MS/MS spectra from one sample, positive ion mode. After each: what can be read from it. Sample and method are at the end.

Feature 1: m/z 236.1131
88.076	100	C4H10NO+
70.066	50	C4H8N+
236.113	38	C9H18NO6+ precursor
192.123	23	C8H18NO4+
194.049	14
190.090	10
174.113	10	C8H16NO3+
218.102	6	C9H16NO5+
71.050	3
148.042	2
Call: Composition C9H18NO6+; not identified further. Confidence 0.97. Retention time: 22 s.

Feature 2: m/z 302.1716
70.066	100	C4H8N+
215.139	64	C10H19N2O3+
157.097	57	C7H13N2O2+
284.132	51
86.097	48	C5H12N+
84.081	44	C5H10N+
302.171	44	C13H24N3O5+ precursor
130.087	42	C6H12NO2+
72.082	38	C4H10N+
185.092	31	C8H13N2O3+
116.071	28	C5H10NO2+
129.103	21	C6H13N2O+
128.071	21	C6H10NO2+
84.045	20	C4H6NO+
112.076	18	C6H10NO+
114.092	16	C6H12NO+
129.074	15
60.045	14	C2H6NO+
158.093	13	C6H12N3O2+
140.071	13	C7H10NO2+
101.060	12	C5H9O2+
117.074	11
100.076	9	C5H10NO+
228.106	9
141.074	9
240.106	8
102.056	8	C4H8NO2+
186.077	7	C8H12NO4+
118.087	7	C5H12NO2+
74.061	6	C3H8NO+
110.072	6	C5H8N3+
136.076	6	C8H10NO+
284.161	5	C13H22N3O4+
88.040	5	C3H6NO2+
98.061	5	C5H8NO+
130.051	5	C5H8NO3+
Call: C13H24N3O5+; most likely C13H23N3O5 as [M+H]+. No structure assigned. Confidence 0.94. Retention time: 29 s.

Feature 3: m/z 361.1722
200.140	100	C9H18N3O2+
86.097	100	C5H12N+
129.103	65	C6H13N2O+
84.081	44	C5H10N+
155.118	28	C8H15N2O+
72.081	28	C4H10N+
183.113	28	C9H15N2O2+
201.124	28	C9H17N2O3+
147.076	28	C5H11N2O3+
84.045	24	C4H6NO+
187.144	22	C9H19N2O2+
141.102	21	C7H13N2O+
70.066	19	C4H8N+
130.050	18	C5H8NO3+
120.066	17	C4H10NO3+
228.134	16	C10H18N3O3+
118.087	15	C5H12NO2+
147.113	15	C6H15N2O2+
196.145	14	C10H18N3O+
133.061	13	C4H9N2O3+
197.129	12	C10H17N2O2+
88.040	12	C3H6NO2+
130.086	12	C6H12NO2+
74.061	12	C3H8NO+
361.171	11	C14H25N4O7+ precursor
87.056	11	C3H7N2O+
100.076	11	C5H10NO+
102.056	9	C4H8NO2+
134.045	9	C4H8NO4+
343.196	9
327.121	9
101.071	8	C4H9N2O+
129.066	8	C5H9N2O2+
187.108	8	C8H15N2O3+
317.201	8
116.071	8	C5H10NO2+
Call: C14H25N4O7+; most likely C14H24N4O7 as [M+H]+. No structure assigned. Confidence 0.92. Retention time: 27 s.

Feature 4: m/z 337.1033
337.104	100	C15H17N2O7+ precursor
291.098	62	C14H15N2O5+
245.092	20	C13H13N2O3+
319.128	11
84.081	7	C5H10N+
86.097	6	C5H12N+
216.089	6	C12H12N2O2+•
70.066	6	C4H8N+
129.102	5
72.081	4	C4H10N+
84.045	4	C4H6NO+
262.095	3
301.119	3
120.081	3	C8H10N+
130.086	2
110.072	2
116.071	2
136.076	2
133.061	2
88.040	2
Call: Ion formula probably C15H17N2O7+. Confidence 0.66. Retention time: 30 s.

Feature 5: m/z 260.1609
242.150	100	C11H20N3O3+
197.129	80	C10H17N2O2+
86.097	80	C5H12N+
84.045	49	C4H6NO+
84.081	44	C5H10N+
83.061	42	C4H7N2+
243.134	39	C11H19N2O4+
132.102	27	C6H14NO2+
196.145	25	C10H18N3O+
129.066	22	C5H9N2O2+
129.103	22	C6H13N2O+
147.113	21	C6H15N2O2+
130.087	17	C6H12NO2+
143.118	14	C7H15N2O+
214.144	10
147.076	8	C5H11N2O3+
101.071	7	C4H9N2O+
96.045	5	C5H6NO+
70.066	5	C4H8N+
130.050	5	C5H8NO3+
214.108	5	C10H16NO4+
120.081	4	C8H10N+
225.124	4	C11H17N2O3+
171.114	4	C8H15N2O2+
69.071	4
56.050	4
169.134	3
165.055	3
72.081	3
157.134	3
102.055	3
123.044	3
101.108	3
85.065	3
243.171	3
112.076	3
Call: C11H22N3O4+; most likely C11H21N3O4 as [M+H]+. No structure assigned. Likely class: Carboxylic acids and derivatives. Confidence 0.96. Retention time: 31 s.
Candidates for C11H21N3O4 [M+H]+, with the chance of each: Gln-Ile, CCC(C)C(NC(=O)C(N)CCC(N)=O)C(=O)O (0.10) | Gln-Leu, CC(C)CC(NC(=O)C(N)CCC(N)=O)C(=O)O (0.06) | something else (0.84)

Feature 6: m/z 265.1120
122.072	100	C6H8N3+
144.048	25	C6H10NOS+
84.081	13	C5H10N+
110.072	11	C5H8N3+
70.066	9	C4H8N+
166.054	6
81.045	5	C4H5N2+
72.081	5	C4H10N+
124.087	5	C6H10N3+
56.050	5	C3H6N+
201.125	4
221.140	4
130.050	4
116.071	4
104.053	3
112.076	3
110.060	3
84.045	3
158.996	3
74.061	3
128.071	2
165.102	2
130.086	2
98.976	2
74.024	2
202.942	2
101.060	2
86.097	2
188.925	2
Call: Composition C12H17N4OS+; not identified further. Confidence 1.00. Retention time: 21 s.

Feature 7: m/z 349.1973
174.113	100	C8H16NO3+
349.198	60	C15H29N2O7+ precursor
128.107	15	C7H14NO+
85.065	7	C5H9O+
84.081	6	C5H10N+
303.192	6	C14H27N2O5+
129.103	4
188.148	3
86.097	3
70.066	3
84.045	3
130.087	3
187.145	2
72.082	2
268.892	2
110.072	2
295.166	2
148.098	2
Call: C15H29N2O7+; most likely C15H28N2O7 as [M+H]+. No structure assigned. Likely class: Carboxylic acids and derivatives. Confidence 0.90. Retention time: 25 s.

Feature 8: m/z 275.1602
275.161	100	C12H23N2O5+ precursor
140.071	91	C7H10NO2+
112.076	54	C6H10NO+
84.081	35	C5H10N+
101.060	29	C5H9O2+
130.087	19	C6H12NO2+
70.066	10	C4H8N+
100.076	9	C5H10NO+
118.087	8	C5H12NO2+
129.103	6	C6H13N2O+
175.107	6	C7H15N2O3+
84.045	4	C4H6NO+
229.155	4	C11H21N2O3+
125.071	4	C6H9N2O+
55.055	3
72.081	3
136.076	3
83.050	3
144.102	3
56.050	3
86.097	3
257.151	3
116.071	3
120.081	2
110.071	2
126.092	2
Call: C12H23N2O5+; most likely C12H22N2O5 as [M+H]+. No structure assigned. Likely class: Carboxylic acids and derivatives. Confidence 0.86. Retention time: 28 s.
Candidates for C12H22N2O5 [M+H]+, with the chance of each: CC(C)C(NCC(=O)NC(C(=O)O)C(C)C)C(=O)O (0.19) | something else (0.81)

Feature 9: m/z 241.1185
241.119	100	C11H17N2O4+ precursor
141.066	20	C6H9N2O2+
84.081	15	C5H10N+
84.045	10	C4H6NO+
70.066	9	C4H8N+
109.077	7	C6H9N2+
195.112	7	C10H15N2O2+
223.107	7
101.060	7	C5H9O2+
170.093	6
55.055	5	C4H7+
113.108	5	C6H13N2+
181.098	5	C9H13N2O2+
110.072	4
130.087	4	C6H12NO2+
129.102	4	C6H13N2O+
140.035	4	C6H6NO3+
96.081	4	C6H10N+
95.061	4	C5H7N2+
126.103	3
114.111	3
123.056	3	C6H7N2O+
164.071	3	C9H10NO2+
86.097	3	C5H12N+
83.050	3	C5H7O+
177.103	3	C10H13N2O+
120.081	3	C8H10N+
72.081	3	C4H10N+
111.056	3	C5H7N2O+
224.091	2
82.066	2	C5H8N+
153.066	2	C7H9N2O2+
141.038	2
136.076	2	C8H10NO+
97.085	2
195.082	2
Call: C11H17N2O4+; most likely C11H16N2O4 as [M+H]+. No structure assigned. Confidence 0.82. Retention time: 28 s.

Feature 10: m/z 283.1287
283.130	100	C13H19N2O5+ precursor
116.071	43	C5H10NO2+
128.071	43	C6H10NO2+
136.062	42
74.061	31	C3H8NO+
70.066	27	C4H8N+
136.076	24	C8H10NO+
140.071	21	C7H10NO2+
182.082	18	C9H12NO3+
110.072	18
84.082	17	C5H10N+
227.103	16	C10H15N2O4+
84.045	12	C4H6NO+
239.103	10	C11H15N2O4+
265.122	8
130.086	8	C6H12NO2+
98.061	7	C5H8NO+
165.055	6	C9H9O3+
101.060	6	C5H9O2+
120.081	6	C8H10N+
72.081	6	C4H10N+
181.097	6	C9H13N2O2+
138.092	6	C8H12NO+
86.097	5	C5H12N+
237.123	5	C12H17N2O3+
56.050	5	C3H6N+
183.113	5	C9H15N2O2+
209.092	5	C10H13N2O3+
129.103	5	C6H13N2O+
158.081	4	C7H12NO3+
96.045	4	C5H6NO+
55.055	4	C4H7+
112.076	3
183.076	3	C8H11N2O3+
118.087	3	C5H12NO2+
137.046	3	C4H9O5+
Call: C13H19N2O5+; most likely C13H18N2O5 as [M+H]+. No structure assigned. Likely class: Carboxylic acids and derivatives. Confidence 0.96. Retention time: 30 s.
Candidates for C13H18N2O5 [M+H]+, with the chance of each: Thr-Tyr, CC(O)C(N)C(=O)NC(Cc1ccc(O)cc1)C(=O)O (0.45) | something else (0.55)

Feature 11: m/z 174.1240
174.124	100	C7H16N3O2+ precursor
87.045	24	C4H7O2+
71.061	19	C3H7N2+
57.046	15	C2H5N2+
104.071	14	C4H10NO2+
156.066	11
128.071	8	C6H10NO2+
143.082	7	C6H11N2O2+
86.061	5	C4H8NO+
128.107	4
84.045	4	C4H6NO+
125.071	3	C6H9N2O+
88.088	3	C3H10N3+
114.055	3	C5H8NO2+
70.066	2	C4H8N+
156.102	2
82.066	2	C5H8N+
110.061	2	C6H8NO+
101.060	2	C5H9O2+
84.081	1	C5H10N+
110.097	1
60.081	1	C3H10N+
100.076	1	C5H10NO+
132.066	1
85.065	1	C5H9O+
60.056	1
118.087	1
128.017	1
146.061	1
156.041	1
56.050	1
116.071	1
114.092	1
115.087	1
58.066	1
Call: C7H16N3O2+; most likely C7H15N3O2 as [M+H]+. No structure assigned. Likely class: Carboxylic acids and derivatives. Confidence 0.95. Retention time: 24 s.
Candidates for C7H15N3O2 [M+H]+, with the chance of each: CN=C(NC)NCCCC(=O)O (in silico) (0.22) | something else (0.78)

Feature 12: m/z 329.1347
311.124	100	C14H19N2O6+
196.097	37	C10H14NO3+
293.114	33	C14H17N2O5+
178.087	25	C10H12NO2+
70.066	22	C4H8N+
329.132	19	C14H21N2O7+ precursor
247.108	18	C13H15N2O3+
224.092	17	C11H14NO4+
160.076	14	C10H10NO+
285.145	13	C13H21N2O5+
84.082	12	C5H10N+
265.119	11	C13H17N2O4+
283.164	11
295.130	10
72.082	10	C4H10N+
130.086	9	C6H12NO2+
249.123	9	C13H17N2O3+
86.097	8	C5H12N+
203.118	8	C12H15N2O+
215.140	8	C10H19N2O3+
275.139	7
222.077	6	C11H12NO4+
225.123	6	C11H17N2O3+
233.092	6	C12H13N2O3+
129.103	5	C6H13N2O+
231.113	5	C13H15N2O2+
311.160	5
116.071	5	C5H10NO2+
312.155	5
110.072	5
221.129	5	C12H17N2O2+
194.082	5	C10H12NO3+
84.045	5	C4H6NO+
293.150	4
229.097	4
253.119	4
Call: C14H21N2O7+; most likely C14H20N2O7 as [M+H]+. No structure assigned. Confidence 0.94. Retention time: 30 s.

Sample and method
Organism or sample type: Homo sapiens
Mass spectrometer: Q Exactive
Time: visit T2
Clinical group: rheumatoid arthritis
Method: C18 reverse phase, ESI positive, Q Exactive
Treatment: anti-inflammatory diet
Extract: methanol-water (1:1)
Material: feces
Study: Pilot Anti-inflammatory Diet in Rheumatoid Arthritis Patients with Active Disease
